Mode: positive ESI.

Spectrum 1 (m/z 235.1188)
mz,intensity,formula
235.119,100,C11H15N4O2+ (precursor)
110.071,21,C5H8N3+ loss of C6H7NO2
70.065,11,C4H8N+ loss of C7H7N3O2
162.103,4,C9H12N3+ loss of C2H3NO2
193.929,3,
166.062,2,C7H8N3O2+ loss of C4H7N
211.940,2,
207.124,2,C10H15N4O+ loss of CO
57.049,2,
217.195,2,
ID: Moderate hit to Cyclo(his-pro), O=C1NC(Cc2cnc[nH]2)C(=O)N2CCCC12; C11H14N4O2 as [M+H]+. The formula is firmer than the structure. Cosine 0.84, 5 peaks. Elutes at 0.3 min.

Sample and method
MS platform: Q Exactive
Study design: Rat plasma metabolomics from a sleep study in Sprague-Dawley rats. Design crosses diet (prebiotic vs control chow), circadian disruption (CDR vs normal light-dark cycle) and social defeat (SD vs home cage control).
Run type: blank
Method: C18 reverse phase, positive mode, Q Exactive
Data set: ONR Primary - Rat - plasma
